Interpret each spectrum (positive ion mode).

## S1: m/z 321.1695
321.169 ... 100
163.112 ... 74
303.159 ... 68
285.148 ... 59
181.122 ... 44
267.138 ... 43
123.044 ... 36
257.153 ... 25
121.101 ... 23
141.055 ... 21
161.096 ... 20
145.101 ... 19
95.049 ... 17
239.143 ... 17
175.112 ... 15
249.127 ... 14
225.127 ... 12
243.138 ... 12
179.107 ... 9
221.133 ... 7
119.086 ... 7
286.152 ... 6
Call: C18H25O5+; most likely C18H24O5 as [M+H]+. No structure assigned. Retention 270 s.
Ranked candidates for C18H24O5 [M+H]+: CC12CCC3C(CCC4(O)C(O)C(=O)C=CC34O)C1CCC2=O, p=0.04; Tricycloalternarene L, CC(CCC(=O)O)C1=CCC2(C)OC3=C(CC12)C(=O)CCC3O, p=0.03; Tricycloalternarene a, CC(CCC(=O)O)C1=CCC2(C)OC3=C(CC12)C(=O)C(O)CC3, p=0.03; other, p=0.90

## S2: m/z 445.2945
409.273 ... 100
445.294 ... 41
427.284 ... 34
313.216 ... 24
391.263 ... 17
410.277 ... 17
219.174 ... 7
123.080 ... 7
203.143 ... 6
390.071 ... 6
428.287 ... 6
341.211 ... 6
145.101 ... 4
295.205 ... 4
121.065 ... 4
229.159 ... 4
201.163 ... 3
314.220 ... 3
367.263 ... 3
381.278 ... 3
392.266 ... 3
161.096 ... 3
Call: Assigned ions: 427.284 C27H39O4+, 409.273 C27H37O3+, 391.263 C27H35O2+, 313.216 C21H29O2+. Composition C27H41O5+; not identified further. Retention 273 s.

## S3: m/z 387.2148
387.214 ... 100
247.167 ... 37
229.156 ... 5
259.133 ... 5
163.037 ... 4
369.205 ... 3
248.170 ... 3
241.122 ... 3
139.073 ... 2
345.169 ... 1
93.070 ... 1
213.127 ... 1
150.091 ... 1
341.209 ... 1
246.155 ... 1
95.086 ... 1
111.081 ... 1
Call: C21H32NaO5+; most likely C21H32O5 as [M+Na]+. No structure assigned. Retention 254 s.
Ranked candidates for C21H32O5 [M+Na]+: Talarolutin B, CC1CC(=O)C2=C(O1)OC1(C)CCC3C(C)(C)C(O)CC(O)C3(C)C1C2, p=0.20; Tricycloalternarene 6a, CC(CCC(O)C(C)(C)O)C1=CCC2(C)OC3=C(CC12)C(=O)CCC3O, p=0.11; Tricycloalternarene E, CC(CO)CCCC(C)C1=CCC2(C)OC3=C(CC12O)C(=O)C(O)CC3, p=0.11; Tricycloalternarene 6b, CC(CCC(O)C(C)(C)O)C1=CCC2(C)OC3=C(CC12)C(=O)C(O)CC3, p=0.08; other, p=0.50

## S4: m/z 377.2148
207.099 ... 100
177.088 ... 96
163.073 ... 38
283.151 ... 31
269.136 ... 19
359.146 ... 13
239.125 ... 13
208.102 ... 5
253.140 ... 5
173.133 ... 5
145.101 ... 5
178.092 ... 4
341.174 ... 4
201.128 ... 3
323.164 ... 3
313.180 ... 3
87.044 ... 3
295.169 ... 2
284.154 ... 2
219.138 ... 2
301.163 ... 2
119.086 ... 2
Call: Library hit: COCN(CO)c1nc(N(COC)COC)nc(N(COC)COC)n1; C14H28N6O6; [M+H]+. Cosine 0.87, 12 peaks. Retention 260 s.

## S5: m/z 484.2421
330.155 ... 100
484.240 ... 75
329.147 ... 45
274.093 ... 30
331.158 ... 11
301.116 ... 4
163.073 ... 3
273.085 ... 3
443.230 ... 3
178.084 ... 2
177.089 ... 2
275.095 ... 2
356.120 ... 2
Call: Unknown. Retention 270 s.

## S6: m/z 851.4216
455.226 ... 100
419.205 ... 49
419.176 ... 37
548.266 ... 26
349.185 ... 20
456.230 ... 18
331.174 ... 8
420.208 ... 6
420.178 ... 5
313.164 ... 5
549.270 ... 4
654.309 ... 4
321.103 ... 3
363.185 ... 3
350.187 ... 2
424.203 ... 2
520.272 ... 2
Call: No confident match or formula. Retention 250 s.

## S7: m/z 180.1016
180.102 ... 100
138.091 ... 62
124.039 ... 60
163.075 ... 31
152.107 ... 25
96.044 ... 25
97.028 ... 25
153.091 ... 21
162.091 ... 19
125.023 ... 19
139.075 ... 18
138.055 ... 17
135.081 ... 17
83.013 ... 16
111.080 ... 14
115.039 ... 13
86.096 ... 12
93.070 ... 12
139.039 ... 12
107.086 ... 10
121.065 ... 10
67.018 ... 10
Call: Fragment formulas: 163.075 C10H11O2+, 138.091 C8H12NO+, 124.039 C6H6NO2+. Ion formula probably C10H14NO2+. Retention 243 s.

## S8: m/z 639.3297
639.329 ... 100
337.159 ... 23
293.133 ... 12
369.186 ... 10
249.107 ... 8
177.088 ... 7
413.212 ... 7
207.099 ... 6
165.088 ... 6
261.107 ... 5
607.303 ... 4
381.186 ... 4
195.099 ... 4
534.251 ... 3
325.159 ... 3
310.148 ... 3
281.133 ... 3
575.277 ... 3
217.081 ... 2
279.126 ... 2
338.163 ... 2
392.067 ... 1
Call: No annotation. Retention 283 s.

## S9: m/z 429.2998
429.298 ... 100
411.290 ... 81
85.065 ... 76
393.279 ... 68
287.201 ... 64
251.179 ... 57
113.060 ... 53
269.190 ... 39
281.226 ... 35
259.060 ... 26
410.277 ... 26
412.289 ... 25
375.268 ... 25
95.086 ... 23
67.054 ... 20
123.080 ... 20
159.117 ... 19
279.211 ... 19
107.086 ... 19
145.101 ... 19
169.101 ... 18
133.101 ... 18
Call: Peaks explained: 411.290 C27H39O3+, 393.279 C27H37O2+, 287.201 C19H27O2+, 85.065 C5H9O+. Composition C27H41O4+; not identified further. Retention 268 s.

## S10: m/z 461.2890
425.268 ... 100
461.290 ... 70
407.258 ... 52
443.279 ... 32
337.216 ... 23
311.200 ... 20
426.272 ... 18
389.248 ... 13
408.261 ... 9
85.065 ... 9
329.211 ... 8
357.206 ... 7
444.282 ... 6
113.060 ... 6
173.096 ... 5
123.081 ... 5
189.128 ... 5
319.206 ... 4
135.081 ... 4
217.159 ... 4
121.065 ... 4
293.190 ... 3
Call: Composition C27H41O6+; not identified further. Retention 242 s.

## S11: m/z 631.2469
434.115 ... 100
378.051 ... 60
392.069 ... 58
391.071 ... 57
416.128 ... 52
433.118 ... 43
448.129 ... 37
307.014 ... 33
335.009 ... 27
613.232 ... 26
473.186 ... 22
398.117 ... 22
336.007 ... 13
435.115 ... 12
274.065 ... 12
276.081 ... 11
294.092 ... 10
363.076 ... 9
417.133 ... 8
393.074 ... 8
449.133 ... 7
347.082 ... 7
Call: No annotation. Retention 284 s.

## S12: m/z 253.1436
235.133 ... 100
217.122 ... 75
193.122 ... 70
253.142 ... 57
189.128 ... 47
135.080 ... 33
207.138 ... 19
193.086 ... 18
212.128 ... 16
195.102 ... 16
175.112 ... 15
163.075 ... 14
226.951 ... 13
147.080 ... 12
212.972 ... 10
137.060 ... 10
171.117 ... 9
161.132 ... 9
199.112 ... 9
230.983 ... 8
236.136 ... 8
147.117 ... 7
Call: Composition C14H21O4+; not identified further. Retention 283 s.

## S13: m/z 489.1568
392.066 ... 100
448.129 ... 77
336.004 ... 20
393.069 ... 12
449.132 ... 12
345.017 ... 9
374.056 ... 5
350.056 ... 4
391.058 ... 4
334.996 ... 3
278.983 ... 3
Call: Unassigned. Retention 263 s.

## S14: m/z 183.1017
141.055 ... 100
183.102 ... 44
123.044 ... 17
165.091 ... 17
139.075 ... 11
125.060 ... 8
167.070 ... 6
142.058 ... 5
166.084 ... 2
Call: Peaks explained: 165.091 C10H13O2+, 141.055 C7H9O3+, 139.075 C8H11O2+, 125.060 C7H9O2+, 123.044 C7H7O2+. Level 3: related to the [M+H]+ ion of 2-Methyl-5-(prop-1-en-2-yl)cyclohex-3-enone, C=C(C)C1C=CC(C)C(=O)C1, with +O2 (+31.9898 Da). So [M+H]+ of C10H14O3. Reads as two more oxygens. Treat the relationship as a lead only. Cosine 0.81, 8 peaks. Retention 291 s.

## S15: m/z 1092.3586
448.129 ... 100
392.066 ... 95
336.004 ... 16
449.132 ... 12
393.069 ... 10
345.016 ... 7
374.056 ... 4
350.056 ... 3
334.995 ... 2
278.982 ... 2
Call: No confident match or formula. Retention 286 s.

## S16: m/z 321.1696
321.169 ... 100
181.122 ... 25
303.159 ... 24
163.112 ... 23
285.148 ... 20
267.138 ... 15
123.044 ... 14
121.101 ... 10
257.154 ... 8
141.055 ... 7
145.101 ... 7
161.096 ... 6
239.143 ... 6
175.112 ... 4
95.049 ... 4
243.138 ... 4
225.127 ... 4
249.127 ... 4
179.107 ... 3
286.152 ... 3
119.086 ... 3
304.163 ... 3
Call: Composition C18H25O5+; not identified further. Retention 247 s.

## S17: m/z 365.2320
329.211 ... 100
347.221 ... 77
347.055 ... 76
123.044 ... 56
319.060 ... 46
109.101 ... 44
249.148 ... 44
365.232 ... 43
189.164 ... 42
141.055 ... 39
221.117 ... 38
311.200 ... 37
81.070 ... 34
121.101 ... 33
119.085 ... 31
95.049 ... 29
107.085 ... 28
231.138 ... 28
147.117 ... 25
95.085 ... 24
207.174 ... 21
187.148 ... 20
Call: C21H33O5+; most likely C21H32O5 as [M+H]+. No structure assigned. Retention 265 s.

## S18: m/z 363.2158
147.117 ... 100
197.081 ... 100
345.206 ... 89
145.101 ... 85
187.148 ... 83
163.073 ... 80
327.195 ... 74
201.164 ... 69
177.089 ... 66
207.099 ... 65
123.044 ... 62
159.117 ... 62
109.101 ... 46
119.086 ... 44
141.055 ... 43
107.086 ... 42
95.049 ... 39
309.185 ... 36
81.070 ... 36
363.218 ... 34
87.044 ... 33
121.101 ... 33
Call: Composition C21H31O5+; not identified further. Retention 239 s.

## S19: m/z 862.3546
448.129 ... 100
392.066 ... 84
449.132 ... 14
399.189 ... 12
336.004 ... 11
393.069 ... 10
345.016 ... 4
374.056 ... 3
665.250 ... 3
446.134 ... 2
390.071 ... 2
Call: No annotation. Retention 284 s.

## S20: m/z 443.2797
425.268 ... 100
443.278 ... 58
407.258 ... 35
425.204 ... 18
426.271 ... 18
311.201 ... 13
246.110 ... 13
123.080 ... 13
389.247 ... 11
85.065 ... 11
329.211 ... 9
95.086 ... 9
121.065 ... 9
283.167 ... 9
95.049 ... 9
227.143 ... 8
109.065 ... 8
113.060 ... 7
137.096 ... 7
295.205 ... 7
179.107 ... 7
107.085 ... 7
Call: Fragment formulas: 425.268 C27H37O4+, 407.258 C27H35O3+, 311.201 C21H27O2+. Composition C27H39O5+; not identified further. Retention 250 s.

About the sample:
Organism: Alternaria
Acquired on: Q Exactive
Study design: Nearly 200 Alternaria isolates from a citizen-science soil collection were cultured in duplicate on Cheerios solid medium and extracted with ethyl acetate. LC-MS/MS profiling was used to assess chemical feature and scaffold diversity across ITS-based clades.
Time: 3 weeks
Extract: ethyl acetate
Method: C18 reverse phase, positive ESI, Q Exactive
Material: fungal culture extract
Study: Chemical and Genetic Fungal Diversity
Keywords: LCMS, ALTERNARIA
